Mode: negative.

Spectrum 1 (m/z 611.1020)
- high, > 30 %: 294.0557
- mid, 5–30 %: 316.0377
The ion is C24H24N6NaO8S2-. Another ion of the same compound would help confirm this. Collision energy 15.

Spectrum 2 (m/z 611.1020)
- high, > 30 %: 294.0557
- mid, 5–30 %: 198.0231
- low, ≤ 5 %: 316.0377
The ion is C24H24N6NaO8S2-. Another ion of the same compound would help confirm this. Collision energy 20.

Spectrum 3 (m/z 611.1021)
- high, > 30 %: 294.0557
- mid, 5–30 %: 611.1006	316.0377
The ion is C24H24N6NaO8S2-. Another ion of the same compound would help confirm this. Collision energy 10.

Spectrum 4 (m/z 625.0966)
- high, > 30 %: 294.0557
The ion is C24H26ClN6O8S2-. Another ion of the same compound would help confirm this. Collision energy 20.

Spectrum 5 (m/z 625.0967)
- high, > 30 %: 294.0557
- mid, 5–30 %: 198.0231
The ion is C24H26ClN6O8S2-. Another ion of the same compound would help confirm this. Collision energy 30.

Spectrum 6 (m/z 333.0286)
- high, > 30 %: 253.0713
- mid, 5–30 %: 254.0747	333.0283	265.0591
Ion C12H13O9S-, likely [M-H]- of C12H14O9S; structure open. Collision energy 25.
Chance of each structure for C12H14O9S [M-H]-: O=C(C=Cc1ccc(O)c(O)c1)OCC(CO)OS(=O)(=O)O (in silico) (0.07) | O=C(C=Cc1ccc(O)c(O)c1)OCC(O)COS(=O)(=O)O (in silico) (0.05) | other (0.88)
Fragment ions: m/z 253.0713 C12H13O6- (loss of SO3) | m/z 333.0283 C12H13O9S- precursor

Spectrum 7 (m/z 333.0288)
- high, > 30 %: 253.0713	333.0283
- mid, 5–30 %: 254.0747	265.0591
Ion C12H13O9S-, likely [M-H]- of C12H14O9S; structure open. Collision energy 20.
Chance of each structure for C12H14O9S [M-H]-: O=C(C=Cc1ccc(O)c(O)c1)OCC(CO)OS(=O)(=O)O (in silico) (0.07) | O=C(C=Cc1ccc(O)c(O)c1)OCC(O)COS(=O)(=O)O (in silico) (0.05) | other (0.88)
Fragment ions: m/z 253.0713 C12H13O6- (loss of SO3) | m/z 333.0283 C12H13O9S- precursor

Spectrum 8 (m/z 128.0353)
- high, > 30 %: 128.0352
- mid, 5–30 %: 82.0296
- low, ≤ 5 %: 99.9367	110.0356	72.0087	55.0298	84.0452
The ion is C5H6NO3-. Collision energy 30.
Fragment ions: m/z 72.0087 C2H2NO2- (loss of C3H4O) | m/z 82.0296 C4H4NO- (loss of CH2O2) | m/z 84.0452 C4H6NO- (loss of CO2) | m/z 128.0352 C5H6NO3- precursor

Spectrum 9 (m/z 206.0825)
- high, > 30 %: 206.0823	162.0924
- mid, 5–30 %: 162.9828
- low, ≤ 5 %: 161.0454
The ion is C11H12NO3-. Collision energy 15.
Fragment ions: m/z 162.0924 C10H12NO- (loss of CO2) | m/z 206.0823 C11H12NO3- precursor

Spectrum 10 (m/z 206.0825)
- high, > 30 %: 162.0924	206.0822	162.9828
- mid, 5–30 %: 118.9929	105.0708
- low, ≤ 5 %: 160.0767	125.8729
The ion is C11H12NO3-. Collision energy 20.
Fragment ions: m/z 105.0708 C8H9- | m/z 160.0767 C10H10NO- (loss of CH2O2) | m/z 162.0924 C10H12NO- (loss of CO2) | m/z 206.0822 C11H12NO3- precursor

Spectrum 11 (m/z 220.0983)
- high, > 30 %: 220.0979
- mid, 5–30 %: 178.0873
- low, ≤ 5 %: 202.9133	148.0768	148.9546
Ion C12H14NO3-, likely [M-H]- of C12H15NO3; structure open. Collision energy 10.
Fragment ions: m/z 148.0768 C9H10NO- (loss of C3H4O2) | m/z 178.0873 C10H12NO2- (loss of C2H2O) | m/z 220.0979 C12H14NO3- precursor

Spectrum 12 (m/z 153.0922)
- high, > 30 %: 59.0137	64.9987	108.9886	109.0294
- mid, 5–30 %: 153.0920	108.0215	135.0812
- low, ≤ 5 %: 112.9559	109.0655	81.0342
Ion C9H13O2-, likely [M-H]- of C9H14O2; structure open. Collision energy 30.
Fragment ions: m/z 59.0137 C2H3O2- (loss of C7H10) | m/z 81.0342 C5H5O- (loss of C4H8O) | m/z 109.0294 C6H5O2- (loss of C3H8) | m/z 109.0655 C7H9O- (loss of C2H4O) | m/z 135.0812 C9H11O- (loss of H2O) | m/z 153.0920 C9H13O2- precursor

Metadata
Species named by the depositors: Homo sapiens
Study: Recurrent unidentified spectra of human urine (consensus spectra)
